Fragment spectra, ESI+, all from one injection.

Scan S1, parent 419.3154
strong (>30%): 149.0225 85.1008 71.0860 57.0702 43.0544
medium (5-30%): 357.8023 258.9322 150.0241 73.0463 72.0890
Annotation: Neutral formula C26H42O4 ([M+H]+); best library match Bis(3,5,5-trimethylhexyl) phthalate, SMILES C(C)(CCOC(=O)c1ccccc1C(=O)OCCC(C)CC(C)(C)C)CC(C)(C)C. Could also be Maxacalcitol (C=C1C(=CC=C2CCCC3(C)C2CCC3C(C)OCCC(C)(C)O)CC(O)CC1O). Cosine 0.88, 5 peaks.
Peak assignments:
- 43.0544 = C3H7+
- 57.0702 = C4H9+
- 71.0860 = C5H11+
- 85.1008 = C6H13+
- 149.0225 = C8H5O3+

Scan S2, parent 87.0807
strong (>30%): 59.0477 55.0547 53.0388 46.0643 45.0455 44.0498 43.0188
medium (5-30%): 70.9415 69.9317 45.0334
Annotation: Ion C5H11O+, likely [M+H]+ of C5H10O; structure open. Estimated probability 0.97.
Candidates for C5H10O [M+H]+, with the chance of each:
- 2-Pentanone, CCCC(C)=O 30%
- Isovaleraldehyde, CC(C)CC=O 7%
- other 63%
Peak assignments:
- 43.0188 = C2H3O+ (C3H8 lost)
- 45.0334 = C2H5O+ (C3H6 lost)
- 53.0388 = C4H5+ (CH6O lost)
- 55.0547 = C4H7+ (CH4O lost)
- 59.0477 = C3H7O+ (C2H4 lost)

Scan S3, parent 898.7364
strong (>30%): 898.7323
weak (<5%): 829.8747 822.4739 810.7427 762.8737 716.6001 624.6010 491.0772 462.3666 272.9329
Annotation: Unknown.

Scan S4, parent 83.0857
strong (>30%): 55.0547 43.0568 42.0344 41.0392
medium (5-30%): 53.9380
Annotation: Ion formula C6H11+; adduct and structure open. Estimated probability 0.96.
Peak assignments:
- 41.0392 = C3H5+ (C3H6 lost)
- 55.0547 = C4H7+ (C2H4 lost)

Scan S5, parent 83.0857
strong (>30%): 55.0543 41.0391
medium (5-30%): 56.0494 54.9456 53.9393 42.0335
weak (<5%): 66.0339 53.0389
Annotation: Ion formula C6H11+; adduct and structure open. Estimated probability 0.94.
Peak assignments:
- 41.0391 = C3H5+ (C3H6 lost)
- 55.0543 = C4H7+ (C2H4 lost)

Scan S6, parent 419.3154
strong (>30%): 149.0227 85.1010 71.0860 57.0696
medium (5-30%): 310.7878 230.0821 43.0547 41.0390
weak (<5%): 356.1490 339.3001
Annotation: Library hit: Bis(3,5,5-trimethylhexyl) phthalate; C26H42O4; [M+H]+; CC(CCOC(=O)c1ccccc1C(=O)OCCC(C)CC(C)(C)C)CC(C)(C)C. Ambiguous: Maxacalcitol (C=C1C(=CC=C2CCCC3(C)C2CCC3C(C)OCCC(C)(C)O)CC(O)CC1O) fits too. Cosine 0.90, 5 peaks.
Peak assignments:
- 43.0547 = C3H7+
- 57.0696 = C4H9+
- 71.0860 = C5H11+
- 85.1010 = C6H13+
- 149.0227 = C8H5O3+

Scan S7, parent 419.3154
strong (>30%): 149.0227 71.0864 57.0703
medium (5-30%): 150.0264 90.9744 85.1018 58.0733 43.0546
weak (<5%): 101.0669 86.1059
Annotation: [M+H]+ of Bis(3,5,5-trimethylhexyl) phthalate (C26H42O4); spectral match. CC(CCOC(=O)c1ccccc1C(=O)OCCC(C)CC(C)(C)C)CC(C)(C)C Could also be Diisononyl phthalate (CC(C)CCCCCCOC(=O)c1ccccc1C(=O)OCCCCCCC(C)C). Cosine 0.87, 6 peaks.
Peak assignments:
- 43.0546 = C3H7+
- 57.0703 = C4H9+
- 71.0864 = C5H11+
- 85.1018 = C6H13+
- 149.0227 = C8H5O3+

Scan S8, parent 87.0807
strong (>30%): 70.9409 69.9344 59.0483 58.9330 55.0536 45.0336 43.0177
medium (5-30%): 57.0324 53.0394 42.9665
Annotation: Ion C5H11O+, likely [M+H]+ of C5H10O; structure open. Class: Organooxygen compounds. Estimated probability 0.96.
Candidates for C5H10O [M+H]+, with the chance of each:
- 2-Pentanone, CCCC(C)=O 9%
- PRENOL, CC(C)=CCO 5%
- 2-penten-1-ol, CCC=CCO 4%
- other 82%
Peak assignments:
- 43.0177 = C2H3O+ (C3H8 lost)
- 45.0336 = C2H5O+ (C3H6 lost)
- 53.0394 = C4H5+ (CH6O lost)
- 55.0536 = C4H7+ (CH4O lost)
- 57.0324 = C3H5O+ (C2H6 lost)
- 59.0483 = C3H7O+ (C2H4 lost)

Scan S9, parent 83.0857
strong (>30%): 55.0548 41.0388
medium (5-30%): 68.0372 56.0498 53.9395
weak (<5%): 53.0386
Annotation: Ion formula C6H11+; adduct and structure open. Estimated probability 0.94.
Peak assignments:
- 41.0388 = C3H5+ (C3H6 lost)
- 55.0548 = C4H7+ (C2H4 lost)

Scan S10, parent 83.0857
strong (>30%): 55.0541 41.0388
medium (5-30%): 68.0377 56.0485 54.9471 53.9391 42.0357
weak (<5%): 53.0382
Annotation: Ion formula C6H11+; adduct and structure open. Estimated probability 0.94.
Peak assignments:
- 41.0388 = C3H5+ (C3H6 lost)
- 55.0541 = C4H7+ (C2H4 lost)

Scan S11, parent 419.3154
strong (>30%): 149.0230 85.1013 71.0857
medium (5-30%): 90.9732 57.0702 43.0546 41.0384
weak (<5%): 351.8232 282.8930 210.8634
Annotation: C26H42O4, seen as [M+H]+. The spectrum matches Bis(3,5,5-trimethylhexyl) phthalate, c1ccc(C(=O)OCCC(C)CC(C)(C)C)c(C(=O)OCCC(C)CC(C)(C)C)c1 (MSI level 2). Could also be Maxacalcitol (C=C1C(=CC=C2CCCC3(C)C2CCC3C(C)OCCC(C)(C)O)CC(O)CC1O). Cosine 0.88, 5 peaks.
Peak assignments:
- 43.0546 = C3H7+
- 57.0702 = C4H9+
- 71.0857 = C5H11+
- 85.1013 = C6H13+
- 149.0230 = C8H5O3+

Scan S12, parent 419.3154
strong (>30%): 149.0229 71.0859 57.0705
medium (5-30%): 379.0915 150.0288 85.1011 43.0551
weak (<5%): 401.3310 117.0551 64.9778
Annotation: Level 2: Bis(3,5,5-trimethylhexyl) phthalate | C26H42O4 | [M+H]+ | CC(CCOC(=O)c1ccccc1C(=O)OCCC(C)CC(C)(C)C)CC(C)(C)C No standard was run, so an isomer is possible. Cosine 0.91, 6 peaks.
Peak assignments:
- 43.0551 = C3H7+
- 57.0705 = C4H9+
- 71.0859 = C5H11+
- 85.1011 = C6H13+
- 149.0229 = C8H5O3+

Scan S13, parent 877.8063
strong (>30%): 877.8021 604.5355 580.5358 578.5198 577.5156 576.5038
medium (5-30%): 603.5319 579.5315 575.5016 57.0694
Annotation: No confident match or formula.

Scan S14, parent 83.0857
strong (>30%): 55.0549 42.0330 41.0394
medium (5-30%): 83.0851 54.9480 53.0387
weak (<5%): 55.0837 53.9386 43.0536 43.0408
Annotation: Ion formula C6H11+; adduct and structure open. Estimated probability 0.94.
Peak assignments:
- 41.0394 = C3H5+ (C3H6 lost)
- 43.0536 = C3H7+ (C3H4 lost)
- 53.0387 = C4H5+ (C2H6 lost)
- 55.0549 = C4H7+ (C2H4 lost)
- 83.0851 = C6H11+ (precursor)

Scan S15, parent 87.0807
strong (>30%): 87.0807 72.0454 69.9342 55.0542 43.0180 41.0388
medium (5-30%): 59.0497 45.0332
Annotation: Ion C5H11O+, likely [M+H]+ of C5H10O; structure open. Class: Organooxygen compounds. Estimated probability 0.96.
Candidates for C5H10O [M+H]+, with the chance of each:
- 2-Pentanone, CCCC(C)=O 9%
- PRENOL, CC(C)=CCO 5%
- 2-penten-1-ol, CCC=CCO 4%
- other 82%
Peak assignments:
- 41.0388 = C3H5+ (C2H6O lost)
- 43.0180 = C2H3O+ (C3H8 lost)
- 45.0332 = C2H5O+ (C3H6 lost)
- 55.0542 = C4H7+ (CH4O lost)
- 59.0497 = C3H7O+ (C2H4 lost)
- 87.0807 = C5H11O+ (precursor)

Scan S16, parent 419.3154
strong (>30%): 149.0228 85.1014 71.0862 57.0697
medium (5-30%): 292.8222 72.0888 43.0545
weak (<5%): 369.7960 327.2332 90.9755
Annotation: Putatively Bis(3,5,5-trimethylhexyl) phthalate (C26H42O4, [M+H]+): CC(CCOC(=O)c1ccccc1C(=O)OCCC(C)CC(C)(C)C)CC(C)(C)C Ambiguous: Diisononyl phthalate (CC(C)CCCCCCOC(=O)c1ccccc1C(=O)OCCCCCCC(C)C) fits too. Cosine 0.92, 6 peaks.
Peak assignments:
- 43.0545 = C3H7+
- 57.0697 = C4H9+
- 71.0862 = C5H11+
- 85.1014 = C6H13+
- 149.0228 = C8H5O3+

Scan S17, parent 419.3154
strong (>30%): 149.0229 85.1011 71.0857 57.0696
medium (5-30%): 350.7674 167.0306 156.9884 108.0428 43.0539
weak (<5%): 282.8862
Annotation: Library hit: Bis(3,5,5-trimethylhexyl) phthalate; C26H42O4; [M+H]+; CC(CCOC(=O)c1ccccc1C(=O)OCCC(C)CC(C)(C)C)CC(C)(C)C. Ambiguous: Maxacalcitol (C=C1C(=CC=C2CCCC3(C)C2CCC3C(C)OCCC(C)(C)O)CC(O)CC1O) fits too. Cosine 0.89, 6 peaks.
Peak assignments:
- 43.0539 = C3H7+
- 57.0696 = C4H9+
- 71.0857 = C5H11+
- 85.1011 = C6H13+
- 149.0229 = C8H5O3+

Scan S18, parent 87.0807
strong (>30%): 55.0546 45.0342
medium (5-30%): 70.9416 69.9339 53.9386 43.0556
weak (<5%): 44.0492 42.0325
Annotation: Ion C5H11O+, likely [M+H]+ of C5H10O; structure open. Class: Organooxygen compounds. Estimated probability 0.96.
Peak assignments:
- 45.0342 = C2H5O+ (C3H6 lost)
- 55.0546 = C4H7+ (CH4O lost)

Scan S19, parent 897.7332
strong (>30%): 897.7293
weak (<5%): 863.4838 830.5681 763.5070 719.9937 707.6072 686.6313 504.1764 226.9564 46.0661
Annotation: No annotation.

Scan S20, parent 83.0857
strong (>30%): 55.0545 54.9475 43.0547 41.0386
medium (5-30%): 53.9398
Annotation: Ion formula C6H11+; adduct and structure open. Estimated probability 0.94.
Peak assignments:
- 41.0386 = C3H5+ (C3H6 lost)
- 43.0547 = C3H7+ (C3H4 lost)
- 55.0545 = C4H7+ (C2H4 lost)

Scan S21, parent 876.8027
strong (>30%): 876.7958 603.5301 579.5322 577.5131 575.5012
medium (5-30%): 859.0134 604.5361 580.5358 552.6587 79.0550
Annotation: [M+NH4]+ of TG 52:2, C55H102O6 (rule-based lipid annotation). Sum composition; the individual chains are not resolved.
Peak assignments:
- 79.0550 = C6H7+
- 575.5012 = C37H67O4+
- 579.5322 = C37H71O4+
- 603.5301 = C39H71O4+
- 876.7958 = C55H106NO6+ (precursor)

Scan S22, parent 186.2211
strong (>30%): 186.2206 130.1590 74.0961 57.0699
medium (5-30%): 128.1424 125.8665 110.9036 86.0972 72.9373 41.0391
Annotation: Ion formula C12H28N+; adduct and structure open. Estimated probability 1.00.
Peak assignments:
- 41.0391 = C3H5+
- 57.0699 = C4H9+
- 74.0961 = C4H12N+
- 86.0972 = C5H12N+
- 128.1424 = C8H18N+ (C4H10 lost)
- 130.1590 = C8H20N+ (C4H8 lost)
- 186.2206 = C12H28N+ (precursor)

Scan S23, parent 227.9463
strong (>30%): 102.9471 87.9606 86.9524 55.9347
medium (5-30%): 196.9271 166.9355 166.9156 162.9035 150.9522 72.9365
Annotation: No annotation.

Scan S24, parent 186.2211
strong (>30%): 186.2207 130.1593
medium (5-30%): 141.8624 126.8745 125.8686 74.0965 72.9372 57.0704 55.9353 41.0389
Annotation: Ion formula C12H28N+; adduct and structure open. Class: Organonitrogen compounds. Estimated probability 0.99.
Peak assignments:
- 41.0389 = C3H5+
- 57.0704 = C4H9+
- 74.0965 = C4H12N+
- 130.1593 = C8H20N+ (C4H8 lost)
- 186.2207 = C12H28N+ (precursor)

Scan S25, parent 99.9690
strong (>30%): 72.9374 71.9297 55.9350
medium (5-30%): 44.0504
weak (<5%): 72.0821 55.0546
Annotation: No confident match or formula.

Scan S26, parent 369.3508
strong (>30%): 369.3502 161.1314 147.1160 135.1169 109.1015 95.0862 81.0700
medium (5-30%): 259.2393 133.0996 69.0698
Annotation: Ion formula C27H45+; adduct and structure open. Class: Steroids and steroid derivatives. Estimated probability 1.00.
Peak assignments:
- 69.0698 = C5H9+
- 81.0700 = C6H9+
- 95.0862 = C7H11+
- 109.1015 = C8H13+
- 135.1169 = C10H15+
- 147.1160 = C11H15+
- 161.1314 = C12H17+
- 369.3502 = C27H45+ (precursor)

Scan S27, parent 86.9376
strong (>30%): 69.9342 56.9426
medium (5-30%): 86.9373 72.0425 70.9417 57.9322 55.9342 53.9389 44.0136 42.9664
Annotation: Unassigned.

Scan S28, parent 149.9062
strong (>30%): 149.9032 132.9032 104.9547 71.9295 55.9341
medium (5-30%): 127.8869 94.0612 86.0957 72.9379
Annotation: No annotation.

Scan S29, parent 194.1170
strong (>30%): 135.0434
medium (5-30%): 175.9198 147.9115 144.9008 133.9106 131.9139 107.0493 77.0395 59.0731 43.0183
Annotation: Ion C11H16NO2+, likely [M+H]+ of C11H15NO2; structure open. Estimated probability 0.99.
Candidates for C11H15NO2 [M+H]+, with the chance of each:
- pentyl pyridine-4-carboxylate, CCCCCOC(=O)c1ccncc1 13%
- other 87%
Peak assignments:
- 43.0183 = C2H3O+
- 77.0395 = C6H5+
- 107.0493 = C7H7O+ (C4H9NO lost)
- 135.0434 = C8H7O2+ (C3H9N lost)

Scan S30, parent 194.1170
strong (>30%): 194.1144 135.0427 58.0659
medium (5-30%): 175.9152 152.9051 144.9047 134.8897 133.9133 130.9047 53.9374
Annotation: Ion C11H16NO2+, likely [M+H]+ of C11H15NO2; structure open. Estimated probability 0.95.
Candidates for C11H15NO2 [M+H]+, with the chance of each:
- 1,3-Benzodioxolylbutanamine, CCC(N)Cc1ccc2c(c1)OCO2 10%
- other 90%
Peak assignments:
- 58.0659 = C3H8N+
- 135.0427 = C8H7O2+ (C3H9N lost)

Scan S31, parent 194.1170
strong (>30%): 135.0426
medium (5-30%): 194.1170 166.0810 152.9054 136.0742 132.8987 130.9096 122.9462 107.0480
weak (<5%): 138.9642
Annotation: Ion formula C11H16NO2+; adduct and structure open. Estimated probability 0.99.
Peak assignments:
- 107.0480 = C7H7O+ (C4H9NO lost)
- 135.0426 = C8H7O2+ (C3H9N lost)
- 136.0742 = C8H10NO+ (C3H6O lost)
- 194.1170 = C11H16NO2+ (precursor)

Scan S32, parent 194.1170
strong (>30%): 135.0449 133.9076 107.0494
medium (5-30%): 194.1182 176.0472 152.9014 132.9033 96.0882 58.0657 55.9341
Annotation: Ion C11H16NO2+, likely [M+H]+ of C11H15NO2; structure open. Estimated probability 0.92.
Peak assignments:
- 58.0657 = C3H8N+
- 107.0494 = C7H7O+ (C4H9NO lost)
- 135.0449 = C8H7O2+ (C3H9N lost)
- 194.1182 = C11H16NO2+ (precursor)

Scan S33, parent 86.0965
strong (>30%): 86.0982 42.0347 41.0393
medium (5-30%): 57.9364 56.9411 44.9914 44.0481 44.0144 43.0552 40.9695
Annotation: Ion C5H12N+, likely [M+H]+ of C5H11N; structure open. Estimated probability 0.90.
Candidates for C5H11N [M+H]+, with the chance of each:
- Piperidine, C1CCNCC1 10%
- Cyclopentylamine, NC1CCCC1 5%
- other 85%
Peak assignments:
- 41.0393 = C3H5+ (C2H7N lost)
- 42.0347 = C2H4N+ (C3H8 lost)
- 43.0552 = C3H7+ (C2H5N lost)
- 44.0481 = C2H6N+ (C3H6 lost)

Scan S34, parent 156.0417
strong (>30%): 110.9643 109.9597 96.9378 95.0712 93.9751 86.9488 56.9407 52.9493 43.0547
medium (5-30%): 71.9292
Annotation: Unknown.

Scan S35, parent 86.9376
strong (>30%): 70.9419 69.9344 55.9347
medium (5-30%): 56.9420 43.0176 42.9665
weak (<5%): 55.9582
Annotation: Not annotated.

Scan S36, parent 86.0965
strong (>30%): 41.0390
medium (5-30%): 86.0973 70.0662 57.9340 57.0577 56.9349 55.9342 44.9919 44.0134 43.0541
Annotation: Ion C5H12N+, likely [M+H]+ of C5H11N; structure open. Class: Organonitrogen compounds. Estimated probability 0.93.
Candidates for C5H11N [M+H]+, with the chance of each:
- 1-methylpyrrolidine, CN1CCCC1 32%
- Piperidine, C1CCNCC1 7%
- other 61%
Peak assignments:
- 41.0390 = C3H5+ (C2H7N lost)
- 43.0541 = C3H7+ (C2H5N lost)
- 70.0662 = C4H8N+ (CH4 lost)
- 86.0973 = C5H12N+ (precursor)

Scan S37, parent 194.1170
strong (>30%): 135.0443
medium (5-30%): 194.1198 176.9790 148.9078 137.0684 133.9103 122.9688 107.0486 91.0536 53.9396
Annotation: Ion formula C11H16NO2+; adduct and structure open. Estimated probability 1.00.
Peak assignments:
- 91.0536 = C7H7+
- 107.0486 = C7H7O+ (C4H9NO lost)
- 135.0443 = C8H7O2+ (C3H9N lost)

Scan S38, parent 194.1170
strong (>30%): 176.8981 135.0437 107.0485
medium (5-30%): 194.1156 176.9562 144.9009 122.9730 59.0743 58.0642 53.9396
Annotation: Ion C11H16NO2+, likely [M+H]+ of C11H15NO2; structure open. Estimated probability 0.96.
Peak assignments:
- 58.0642 = C3H8N+
- 107.0485 = C7H7O+ (C4H9NO lost)
- 135.0437 = C8H7O2+ (C3H9N lost)
- 194.1156 = C11H16NO2+ (precursor)

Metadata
Source: Homo sapiens
Mass spectrometer: 6545 Q-TOF LC/MS
Dataset: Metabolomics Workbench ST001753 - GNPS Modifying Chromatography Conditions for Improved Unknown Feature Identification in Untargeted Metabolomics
